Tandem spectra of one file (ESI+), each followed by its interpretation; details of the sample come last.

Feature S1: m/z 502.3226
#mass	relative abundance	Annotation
87.0442	291	C4H7O2+
89.0599	999	C4H9O2+
101.0599	15
103.0753	13
107.0704	14
113.0597	14
115.0756	11
117.0910	26
131.0705	67	C6H11O3+
133.0860	563
175.0967	48	C8H15O4+
177.1124	137	C8H17O4+
219.1232	17
221.1388	23
283.1763	10
485.2980	30
502.3225	318	precursor
Annotation: Composition C22H48NO11+; not identified further. Estimated probability 1.00. tR 4.8 min.
Possible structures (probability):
- 0.14 NCCOCCOCCOCCOCCOCCOCCOCCOCCOCCOCCO as [M+H]+
- 0.14 C=COCCOCCOCCOCCOCCOCCOCCOCCOCCOCCO as [M+NH4]+
- 0.06 1,4,7,10,13,16,19,22,25,28,31-undecaoxacyclotritriacontane, C1COCCOCCOCCOCCOCCOCCOCCOCCOCCOCCO1 as [M+NH4]+
- 0.03 CC(C)(C)OC(=O)COCCOCCOCCOCCOCCOCCOCCOCCO as [M+NH4]+
- 0.63 something else

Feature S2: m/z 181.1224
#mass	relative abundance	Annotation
79.0545	63	C6H7+
81.0701	129	C6H9+
85.0650	40
93.0700	89	C7H9+ loss of C4H8O2
95.0492	54	C6H7O+ loss of C5H10O
95.0856	46	C7H11+ loss of C4H6O2
99.0442	181	C5H7O2+ loss of C6H10
105.0700	64	C8H9+ loss of C3H8O2
107.0856	61	C8H11+ loss of C3H6O2
109.0649	999	C7H9O+ loss of C4H8O
121.0649	41	C8H9O+ loss of C3H8O
121.1013	155
123.0805	495	C8H11O+ loss of C3H6O
125.0962	36
135.1169	66	C10H15+ loss of CH2O2
145.1013	81	C11H13+ loss of 2 H2O
163.1119	179	C11H15O+ loss of H2O
181.1223	163	precursor
Annotation: Composition C11H17O2+; not identified further. Estimated probability 1.00. tR 5.1 min.

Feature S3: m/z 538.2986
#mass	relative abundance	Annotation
87.0442	75	C4H7O2+
89.0599	999	C4H9O2+
107.0259	813	C4H8ClO+
107.0702	10
117.0913	34
125.0368	10
131.0703	24
133.0860	630
151.0522	633	C6H12ClO2+
175.0962	16
177.1122	134	C8H17O4+
195.0784	306	C8H16ClO3+
221.1382	20
239.1048	47	C10H20ClO4+
433.2191	12
477.2475	15
521.2731	114	C22H46ClO11+ loss of NH3
538.3007	28	precursor
Annotation: Ion C22H49ClNO11+, likely [M+NH4]+ of C22H45ClO11; structure open. Likely class: Organooxygen compounds. Estimated probability 0.96. tR 5.4 min.
Possible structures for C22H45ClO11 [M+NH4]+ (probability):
- 0.46 OCCOCCOCCOCCOCCOCCOCCOCCOCCOCCOCCCl
- 0.54 something else

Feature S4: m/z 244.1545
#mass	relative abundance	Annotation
79.0545	13
81.0700	13
95.0492	13
97.0650	22
107.0492	60	C7H7O+
121.1013	39
129.0702	15
131.0857	41	C10H11+
145.0647	12
145.1013	92	C11H13+ loss of CH9NO4
149.0961	13
155.0857	132	C12H11+ loss of H11NO4
163.1119	75	C11H15O+ loss of CH7NO3
173.0963	289	C12H13O+ loss of H9NO3
181.1224	45	C11H17O2+ loss of CH5NO2
191.1068	999	C12H15O2+ loss of 2 H2O + NH3
209.1174	369	C12H17O3+ loss of H2O + NH3
227.1280	860	C12H19O4+ loss of NH3
Annotation: Composition C12H22NO4+; not identified further. Estimated probability 1.00. tR 5.5 min.

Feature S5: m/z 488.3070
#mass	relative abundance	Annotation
87.0442	999	C4H7O2+
89.0598	590	C4H9O2+
95.0493	14
103.0391	14
103.0754	66	C5H11O2+
113.0598	42	C6H9O2+
117.0912	16
131.0704	198	C6H11O3+
133.0860	407
147.1016	30
157.0859	18
175.0967	163	C8H15O4+
177.1123	91	C8H17O4+
219.1232	53	C10H19O5+
253.1657	13
297.1918	13
471.2805	24
488.3071	248	precursor
Annotation: Ion C21H46NO11+, likely [M+NH4]+ of C21H42O11; structure open. Estimated probability 0.97. tR 4.8 min.
Possible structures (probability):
- 0.12 OCCOCCOCCOCCOCCOCCOCCOCCOCCOCC1CO1 as [M+NH4]+
- 0.09 COCCOCCOCCOCCOCCOCCOCCOCCOCCC(=O)OC as [M+NH4]+
- 0.05 NCOCCOCCOCCOCCOCCOCCOCCOCCOCCOCCO as [M+H]+
- 0.74 something else

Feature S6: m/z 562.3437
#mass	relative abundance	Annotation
87.0443	999	C4H7O2+
89.0599	296	C4H9O2+
103.0391	89	C4H7O3+
131.0704	48	C6H11O3+
133.0860	205
175.0969	15
177.1124	43	C8H17O4+
219.1230	23
545.3187	23
Annotation: Ion C24H52NO13+, likely [M+NH4]+ of C24H48O13; structure open. Likely class: Organooxygen compounds. Estimated probability 1.00. tR 5.0 min.
Possible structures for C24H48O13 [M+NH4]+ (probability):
- 0.22 CC(=O)OCCOCCOCCOCCOCCOCCOCCOCCOCCOCCOCCO (in silico)
- 0.78 something else

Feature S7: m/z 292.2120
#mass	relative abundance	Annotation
81.0336	61	C5H5O+
91.0544	82	C7H7+
95.0855	69	C7H11+
107.0491	110	C7H7O+
117.0545	63	C5H9O3+
119.0855	189	C9H11+
133.1012	373
137.0960	96	C9H13O+
151.1120	158	C10H15O+
161.0960	209	C11H13O+
165.0911	320
179.1067	921	C11H15O2+
183.1018	509
193.1225	63	C12H17O2+ loss of C2H13NO3
197.1173	193	C11H17O3+ loss of C3H13NO2
211.1330	999	C12H19O3+ loss of C2H11NO2
215.1282	346	C11H19O4+ loss of C3H11NO
229.1434	443	C12H21O4+ loss of C2H9NO
Annotation: Composition C14H30NO5+; not identified further. This ion alone may not settle the call. Estimated probability 0.95. tR 5.5 min.

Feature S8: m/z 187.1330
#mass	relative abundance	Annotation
79.0544	52	C6H7+
81.0701	227	C6H9+
83.0495	41	C5H7O+
85.0650	871	C5H9O+
91.0544	238	C7H7+ loss of C3H12O3
93.0700	95	C7H9+ loss of C3H10O3
99.0441	31
105.0701	202	C8H9+ loss of C2H10O3
107.0857	272	C8H11+ loss of C2H8O3
109.0650	61	C7H9O+ loss of C3H10O2
109.1013	454	C8H13+ loss of C2H6O3
123.0807	35
123.1169	106	C9H15+ loss of CH2O2 + H2O
127.0754	28
133.1013	999
151.1119	552	C10H15O+ loss of 2 H2O
169.1226	237	C10H17O2+ loss of H2O
187.1332	49	precursor
Annotation: Composition C10H19O3+; not identified further. Estimated probability 0.94. tR 5.0 min.

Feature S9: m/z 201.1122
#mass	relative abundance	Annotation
83.0856	13
91.0543	172	C7H7+
93.0699	112	C7H9+
95.0856	211	C7H11+
101.0234	166	C4H5O3+
105.0700	12
109.1012	172	C8H13+ loss of C2H4O4
119.0856	999	C9H11+ loss of CH6O4
123.0804	18
137.0961	969	C9H13O+ loss of CH2O2 + H2O
147.0804	109	C10H11O+ loss of 3 H2O
155.1067	67	C9H15O2+ loss of CH2O2
165.0911	123	C10H13O2+ loss of 2 H2O
183.1016	62	C10H15O3+ loss of H2O
201.1121	508	precursor
Annotation: Composition C10H17O4+; not identified further. Estimated probability 1.00. tR 4.9 min.

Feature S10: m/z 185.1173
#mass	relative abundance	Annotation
79.0545	135	C6H7+
81.0701	70	C6H9+
83.0493	19
91.0543	74	C7H7+ loss of C3H10O3
93.0700	185	C7H9+ loss of C3H8O3
95.0492	17
97.0648	15
97.1013	32
105.0700	106	C8H9+ loss of C2H8O3
107.0856	460	C8H11+ loss of C2H6O3
109.0648	92	C7H9O+ loss of C3H8O2
121.1012	266
122.1046	17
125.0962	235	C8H13O+ loss of C2H4O2
131.0856	215	C10H11+ loss of 3 H2O
139.1119	20
149.0963	999	C10H13O+ loss of 2 H2O
167.1068	351	C10H15O2+ loss of H2O
Annotation: Composition C10H17O3+; not identified further. Estimated probability 1.00. tR 4.8 min.

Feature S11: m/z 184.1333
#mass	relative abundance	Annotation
79.0545	176	C6H7+
81.0701	298	C6H9+
93.0700	419	C7H9+ loss of C3H9NO2
95.0856	190	C7H11+ loss of C3H7NO2
97.0649	168	C6H9O+ loss of C4H9NO
97.1013	328	C7H13+ loss of C3H5NO2
100.0758	133	C5H10NO+ loss of C5H8O
107.0857	145	C8H11+ loss of C2H7NO2
120.0890	237
121.1013	999
138.0996	171
138.1279	543	C9H16N+ loss of CH2O2
139.1119	553	C9H15O+ loss of CH3NO
149.0963	175	C10H13O+ loss of H2O + NH3
156.1103	325
156.1383	209	C9H18NO+ loss of CO
166.1227	145	C10H16NO+ loss of H2O
184.1333	795	precursor
Annotation: Composition C10H18NO2+; not identified further. Estimated probability 1.00. tR 4.8 min.

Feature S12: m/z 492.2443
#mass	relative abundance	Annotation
87.0443	53	C4H7O2+
89.0598	999	C4H9O2+
131.0706	19
133.0860	694
149.0234	212	C8H5O3+
177.1123	140	C8H17O4+
193.0497	339	C10H9O4+
221.1378	19
237.0758	38
239.1489	22
263.0909	12
281.1021	81
283.1752	40	C12H27O7+
325.1283	44
327.2019	204	C14H31O8+
369.1555	40
413.1830	16
457.2079	136	C22H33O10+ loss of H2O + NH3
Annotation: Ion C22H38NO11+, likely [M+NH4]+ of C22H34O11; structure open. Likely class: Benzene and substituted derivatives. Estimated probability 0.98. tR 5.5 min.
Possible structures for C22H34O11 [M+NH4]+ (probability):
- 0.13 O=C(O)c1ccccc1C(=O)OCCOCCOCCOCCOCCOCCOCCO (in silico)
- 0.87 something else

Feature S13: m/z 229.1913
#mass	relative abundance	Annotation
81.0701	53	C6H9+
83.0857	43	C6H11+
93.0700	39
97.0649	37
107.0856	41	C8H11+
133.1013	39
147.1170	38
149.1327	134	C11H17+ loss of CH8N2O2
151.1119	113	C10H15O+ loss of C2H10N2O
166.1592	208	C11H20N+ loss of CH5NO2
167.1432	54	C11H19O+ loss of CH6N2O
179.1068	37
184.1696	51	C11H22NO+ loss of CH3NO
193.1228	45
194.1540	116	C12H20NO+ loss of H2O + NH3
211.1337	71
212.1647	999	C12H22NO2+ loss of NH3
229.1912	87	precursor
Annotation: Composition C12H25N2O2+; not identified further. Estimated probability 1.00. tR 5.3 min.
Possible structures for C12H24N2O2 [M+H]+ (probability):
- 0.36 Dodecanediamide, NC(=O)CCCCCCCCCCC(N)=O
- 0.64 something else

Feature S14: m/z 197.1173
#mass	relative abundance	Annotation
81.0702	757	C6H9+
93.0701	226	C7H9+
95.0857	308	C7H11+
97.0649	227	C6H9O+
101.0235	378	C4H5O3+ loss of C7H12
105.0701	268	C8H9+ loss of C3H8O3
107.0857	173	C8H11+ loss of C3H6O3
109.1013	168	C8H13+ loss of C3H4O3
119.0857	366	C9H11+ loss of C2H6O3
123.0805	217	C8H11O+ loss of C3H6O2
133.1012	509
135.1172	165	C10H15+ loss of CH2O3
137.0963	468	C9H13O+ loss of C2H4O2
151.1120	839	C10H15O+ loss of CH2O2
161.0963	348	C11H13O+ loss of 2 H2O
179.1069	999	C11H15O2+ loss of H2O
179.1427	228
197.1173	423	precursor
Annotation: Composition C11H17O3+; not identified further. Estimated probability 1.00. tR 5.1 min.

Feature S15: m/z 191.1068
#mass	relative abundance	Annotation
79.0545	55	C6H7+
91.0543	82	C7H7+
95.0493	119	C6H7O+ loss of C6H8O
105.0701	44	C8H9+ loss of C4H6O2
105.9633	61
107.0493	83	C7H7O+ loss of C5H8O
117.0701	89	C9H9+ loss of C3H6O2
129.0700	114	C10H9+ loss of C2H6O2
131.0857	171	C10H11+ loss of C2H4O2
145.0651	93	C10H9O+ loss of C2H6O
145.1013	272	C11H13+ loss of CH2O2
147.0806	37
149.0960	54	C10H13O+ loss of C2H2O
155.0857	764	C12H11+ loss of 2 H2O
163.1118	80	C11H15O+ loss of CO
173.0603	223
173.0963	999	C12H13O+ loss of H2O
191.1067	966	precursor
Annotation: Composition C12H15O2+; not identified further. Estimated probability 1.00. tR 5.6 min.

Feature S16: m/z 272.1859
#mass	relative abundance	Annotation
95.0492	830	C6H7O+
99.0441	361	C5H7O2+
121.0649	305	C8H9O+
127.0755	368	C7H11O2+
137.0961	105	C9H13O+
155.0705	211	C8H11O3+
161.0963	435	C11H13O+
177.1278	111	C12H17O+ loss of C2H9NO3
191.1063	96	C12H15O2+ loss of C2H11NO2
201.1278	142	C14H17O+ loss of H9NO3
209.1173	146	C12H17O3+ loss of C2H9NO
219.1021	104
219.1382	999	C14H19O2+ loss of 2 H2O + NH3
237.1124	269
237.1485	298	C14H21O3+ loss of H2O + NH3
249.0908	114
255.1236	174
272.1843	206	precursor
Annotation: Ion C14H26NO4+, likely [M+NH4]+ of C14H22O4; structure open. Estimated probability 0.99. tR 5.3 min.

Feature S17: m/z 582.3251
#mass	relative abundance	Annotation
87.0442	93	C4H7O2+
89.0599	999	C4H9O2+
107.0259	843	C4H8ClO+
117.0911	54	C6H13O2+
131.0706	28
133.0860	641
151.0522	608	C6H12ClO2+
175.0965	14
177.1122	149	C8H17O4+
195.0784	309	C8H16ClO3+
221.1381	18
239.1048	47	C10H20ClO4+
283.1761	10
565.3012	65
582.3265	44	precursor
Annotation: Ion C24H53ClNO12+, likely [M+NH4]+ of C24H49ClO12; structure open. Likely class: Organooxygen compounds. Estimated probability 0.95. tR 5.6 min.
Possible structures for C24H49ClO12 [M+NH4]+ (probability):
- 0.47 OCCOCCOCCOCCOCCOCCOCCOCCOCCOCCOCCOCCCl
- 0.53 something else

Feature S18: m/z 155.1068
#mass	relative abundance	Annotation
79.0545	28
81.0701	85	C6H9+ loss of C3H6O2
83.0858	20
93.0700	20
95.0492	13
95.0857	119	C7H11+ loss of C2H4O2
97.0650	44	C6H9O+ loss of C3H6O
98.9843	79
99.0442	11
107.0856	13
109.0648	16
109.1014	999	C8H13+ loss of CH2O2
111.0805	14
113.0962	37
119.0859	19
127.0756	11
137.0963	55	C9H13O+ loss of H2O
155.1068	105	precursor
Annotation: Ion C9H15O2+, likely [M+H]+ of C9H14O2; structure open. Estimated probability 0.95. tR 5.2 min.
Possible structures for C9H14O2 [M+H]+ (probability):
- 0.43 2-nonen-4-olide, CCCCCC1C=CC(=O)O1
- 0.05 2-butan-2-yl-2,3-dihydropyran-6-one, CCC(C)C1CC=CC(=O)O1
- 0.03 2-butyl-3-methyl-2H-furan-5-one, CCCCC1OC(=O)C=C1C
- 0.49 something else

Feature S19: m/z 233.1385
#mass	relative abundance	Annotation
79.0545	11
81.0701	14
95.0857	43	C7H11+
105.0700	102	C8H9+
123.0805	384	C8H11O+
133.0650	50	C9H9O+
138.0997	14
151.0756	999	C9H11O2+ loss of C2H10O3
155.1067	11
166.0947	45
169.0863	11
180.1101	12
183.1018	180	C10H15O3+ loss of CH6O2
198.1203	12
215.1280	40
216.1316	22
Annotation: Ion C11H21O5+, likely [M+H]+ of C11H20O5; structure open. Estimated probability 0.98. tR 5.6 min.

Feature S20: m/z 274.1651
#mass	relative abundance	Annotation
91.0543	48	C7H7+
93.0700	42	C7H9+
113.0598	42	C6H9O2+
121.1013	71
123.0442	43	C7H7O2+
125.0598	57	C7H9O2+
131.0857	45	C10H11+
133.1013	205
147.1169	58	C11H15+
157.1013	132	C12H13+
161.0961	55	C11H13O+
175.1119	430	C12H15O+ loss of CH9NO4
179.1068	80	C11H15O2+ loss of C2H9NO3
193.1225	999	C12H17O2+ loss of CH7NO3
203.1068	338	C13H15O2+ loss of H9NO3
221.1175	489	C13H17O3+ loss of 2 H2O + NH3
239.1280	825	C13H19O4+ loss of H2O + NH3
257.1385	413	C13H21O5+ loss of NH3
Annotation: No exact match. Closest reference: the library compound, NC(CCCCCC(=O)O)CCCCC(=O)O ([M+H]+ 246.1700), shifted by +27.9949 (+CO). So [M+H]+ of C13H23NO5. The link is tentative. tR 5.1 min.

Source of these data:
Source given for the study: Ocean Environmental Samples
Instrument: Q Exactive
Run details: method: Q Exactive LC-MS
Project: 220420 PlumesBlooms EnvMetabOrbi
